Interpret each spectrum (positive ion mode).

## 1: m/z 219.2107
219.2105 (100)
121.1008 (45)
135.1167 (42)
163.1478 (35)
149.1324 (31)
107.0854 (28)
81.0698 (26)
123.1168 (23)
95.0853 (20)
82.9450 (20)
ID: Composition C16H27+; not identified further. Elutes at 7.7 min.
Peak formulas, by exact mass: 81.0698: C6H9+; 95.0853: C7H11+; 107.0854: C8H11+; 121.1008: C9H13+; 123.1168: C9H15+; 135.1167: C10H15+; 149.1324: C11H17+; 163.1478: C12H19+; 219.2105: C16H27+ (precursor)

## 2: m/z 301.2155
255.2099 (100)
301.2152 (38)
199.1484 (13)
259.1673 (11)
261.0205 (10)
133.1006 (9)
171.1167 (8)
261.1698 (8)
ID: Composition C20H29O2+; not identified further. Elutes at 5.6 min.
Peak formulas, by exact mass: 133.1006: C10H13+; 171.1167: C13H15+; 199.1484: C15H19+; 255.2099: C19H27+; 301.2152: C20H29O2+ (precursor)
Possible structures (probability): (Ent-7alpha)-7-Hydroxy-8(14),15-pimaradien-19-oic acid, C=CC1(C)C=C2C(O)CC3C(C)(C(=O)O)CCCC3(C)C2CC1 as [M+H-H2O]+, p=0.16; dehydroabietic acid, CC(C)c1ccc2c(c1)CCC1C(C)(C(=O)O)CCCC21C as [M+H]+, p=0.13; none of these, p=0.71

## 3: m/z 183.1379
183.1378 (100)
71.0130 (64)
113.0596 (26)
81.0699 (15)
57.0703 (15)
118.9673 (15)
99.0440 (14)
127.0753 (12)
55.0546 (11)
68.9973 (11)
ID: Composition C11H19O2+; not identified further. Elutes at 6.9 min.
Peak formulas, by exact mass: 55.0546: C4H7+; 57.0703: C4H9+; 68.9973: C3HO2+; 71.0130: C3H3O2+; 81.0699: C6H9+; 99.0440: C5H7O2+; 113.0596: C6H9O2+; 127.0753: C7H11O2+; 183.1378: C11H19O2+ (precursor)

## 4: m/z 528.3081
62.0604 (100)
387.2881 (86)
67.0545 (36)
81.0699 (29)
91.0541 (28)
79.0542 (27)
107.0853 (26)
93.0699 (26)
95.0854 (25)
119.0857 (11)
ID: Level 3: LPE 22:5 | C27H46NO7P | [M+H]+. Elutes at 6.1 min.
Peak formulas, by exact mass: 62.0604: C2H8NO+; 67.0545: C5H7+; 79.0542: C6H7+; 81.0699: C6H9+; 91.0541: C7H7+; 93.0699: C7H9+; 95.0854: C7H11+; 107.0853: C8H11+; 119.0857: C9H11+; 387.2881: C25H39O3+

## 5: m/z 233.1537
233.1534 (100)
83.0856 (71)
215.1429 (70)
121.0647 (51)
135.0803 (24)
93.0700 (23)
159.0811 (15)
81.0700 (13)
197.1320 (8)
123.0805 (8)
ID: Composition C15H21O2+; not identified further. Elutes at 5.0 min.
Peak formulas, by exact mass: 81.0700: C6H9+; 83.0856: C6H11+; 93.0700: C7H9+; 121.0647: C8H9O+; 123.0805: C8H11O+; 135.0803: C9H11O+; 159.0811: C11H11O+; 197.1320: C15H17+; 215.1429: C15H19O+; 233.1534: C15H21O2+ (precursor)

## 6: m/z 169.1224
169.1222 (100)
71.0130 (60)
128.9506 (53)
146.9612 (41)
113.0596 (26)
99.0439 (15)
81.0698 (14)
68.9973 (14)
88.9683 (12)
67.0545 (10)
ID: Ion C10H17O2+, likely [M+H]+ of C10H16O2; structure open. Elutes at 6.8 min.
Peak formulas, by exact mass: 67.0545: C5H7+; 68.9973: C3HO2+; 71.0130: C3H3O2+; 81.0698: C6H9+; 99.0439: C5H7O2+; 113.0596: C6H9O2+; 169.1222: C10H17O2+ (precursor)
Possible structures for C10H16O2 [M+H]+ (probability): dec-1-ene-1,3-dione, CCCCCCCC(=O)C=C=O, p=0.30; 4-heptyloxet-2-one, CCCCCCCC1=CC(=O)O1, p=0.04; 3-octylideneoxiran-2-one, CCCCCCCC=C1OC1=O, p=0.03; none of these, p=0.63

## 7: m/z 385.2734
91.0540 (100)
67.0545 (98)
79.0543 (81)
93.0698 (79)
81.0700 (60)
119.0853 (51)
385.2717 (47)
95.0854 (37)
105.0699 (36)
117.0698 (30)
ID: Composition C25H37O3+; not identified further. May be an in-source fragment. Elutes at 5.9 min.
Peak formulas, by exact mass: 67.0545: C5H7+; 79.0543: C6H7+; 81.0700: C6H9+; 91.0540: C7H7+; 93.0698: C7H9+; 95.0854: C7H11+; 105.0699: C8H9+; 117.0698: C9H9+; 119.0853: C9H11+; 385.2717: C25H37O3+ (precursor)

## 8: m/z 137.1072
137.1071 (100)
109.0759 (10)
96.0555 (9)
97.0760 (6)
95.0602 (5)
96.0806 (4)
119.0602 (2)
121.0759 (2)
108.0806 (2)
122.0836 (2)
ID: Composition C8H13N2+; not identified further. Elutes at 11.8 min.
Peak formulas, by exact mass: 95.0602: C5H7N2+; 96.0806: C6H10N+; 97.0760: C5H9N2+; 108.0806: C7H10N+; 109.0759: C6H9N2+; 121.0759: C7H9N2+; 122.0836: C7H10N2+•; 137.1071: C8H13N2+ (precursor)

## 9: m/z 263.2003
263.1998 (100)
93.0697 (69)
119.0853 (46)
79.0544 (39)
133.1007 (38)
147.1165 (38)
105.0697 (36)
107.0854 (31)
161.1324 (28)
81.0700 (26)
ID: Composition C17H27O2+; not identified further. Elutes at 5.8 min.
Peak formulas, by exact mass: 79.0544: C6H7+; 81.0700: C6H9+; 93.0697: C7H9+; 105.0697: C8H9+; 107.0854: C8H11+; 119.0853: C9H11+; 133.1007: C10H13+; 147.1165: C11H15+; 161.1324: C12H17+; 263.1998: C17H27O2+ (precursor)

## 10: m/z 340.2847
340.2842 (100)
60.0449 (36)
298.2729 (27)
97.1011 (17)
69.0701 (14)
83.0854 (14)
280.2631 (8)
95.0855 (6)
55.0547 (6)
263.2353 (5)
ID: Composition C20H38NO3+; not identified further. Elutes at 7.1 min.
Peak formulas, by exact mass: 55.0547: C4H7+; 60.0449: C2H6NO+; 69.0701: C5H9+; 83.0854: C6H11+; 95.0855: C7H11+; 97.1011: C7H13+; 280.2631: C18H34NO+; 298.2729: C18H36NO2+; 340.2842: C20H38NO3+ (precursor)

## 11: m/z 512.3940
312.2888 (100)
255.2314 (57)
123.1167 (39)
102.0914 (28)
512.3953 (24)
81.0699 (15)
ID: Ion formula probably C29H54NO6+. Elutes at 6.6 min.
Peak formulas, by exact mass: 81.0699: C6H9+; 102.0914: C5H12NO+; 123.1167: C9H15+; 255.2314: C16H31O2+; 312.2888: C19H38NO2+; 512.3953: C29H54NO6+ (precursor)

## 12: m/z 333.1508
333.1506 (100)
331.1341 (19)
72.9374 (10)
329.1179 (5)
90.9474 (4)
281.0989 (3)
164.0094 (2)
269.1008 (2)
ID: Unknown. Elutes at 7.5 min.

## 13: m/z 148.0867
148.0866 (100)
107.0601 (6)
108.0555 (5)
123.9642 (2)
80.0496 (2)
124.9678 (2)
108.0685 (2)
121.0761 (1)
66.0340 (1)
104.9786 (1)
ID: Composition C8H10N3+; not identified further. Elutes at 11.7 min.
Peak formulas, by exact mass: 66.0340: C4H4N+; 80.0496: C5H6N+; 107.0601: C6H7N2+; 108.0555: C5H6N3+; 108.0685: C6H8N2+•; 121.0761: C7H9N2+; 148.0866: C8H10N3+ (precursor)

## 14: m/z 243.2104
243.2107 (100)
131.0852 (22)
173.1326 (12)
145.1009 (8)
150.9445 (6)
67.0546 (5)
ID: Composition C18H27+; not identified further. Elutes at 6.9 min.
Peak formulas, by exact mass: 67.0546: C5H7+; 131.0852: C10H11+; 145.1009: C11H13+; 173.1326: C13H17+; 243.2107: C18H27+ (precursor)

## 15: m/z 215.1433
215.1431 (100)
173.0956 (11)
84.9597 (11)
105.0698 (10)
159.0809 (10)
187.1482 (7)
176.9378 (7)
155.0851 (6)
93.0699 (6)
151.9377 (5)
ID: Composition C15H19O+; not identified further. Elutes at 5.0 min.
Peak formulas, by exact mass: 93.0699: C7H9+; 105.0698: C8H9+; 155.0851: C12H11+; 159.0809: C11H11O+; 173.0956: C12H13O+; 187.1482: C14H19+; 215.1431: C15H19O+ (precursor)
Possible structures for C15H20O2 [M+H-H2O]+ (probability): C=C1C(=O)OC2CC3(C)CCCC(=C)C3CC12, p=0.30; none of these, p=0.70

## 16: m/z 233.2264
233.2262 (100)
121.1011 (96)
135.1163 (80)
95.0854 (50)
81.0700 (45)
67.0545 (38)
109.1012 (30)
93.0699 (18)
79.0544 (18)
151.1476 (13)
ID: Composition C17H29+; not identified further. Elutes at 6.9 min.
Peak formulas, by exact mass: 67.0545: C5H7+; 79.0544: C6H7+; 81.0700: C6H9+; 93.0699: C7H9+; 95.0854: C7H11+; 109.1012: C8H13+; 121.1011: C9H13+; 135.1163: C10H15+; 151.1476: C11H19+; 233.2262: C17H29+ (precursor)

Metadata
Sample origin: Mus musculus
MS platform: Q Exactive
Method: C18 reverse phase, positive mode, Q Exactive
Treatment: vehicle (borate-buffered saline)
Social defeat: yes
Strain: C57BL/6N
Material: blood plasma
Setting: normal light:dark cycle
Latitude and longitude as deposited: 40.10 N, 107.25 W
Time: day 64
Dataset: ONR Primary - plasma
Accession: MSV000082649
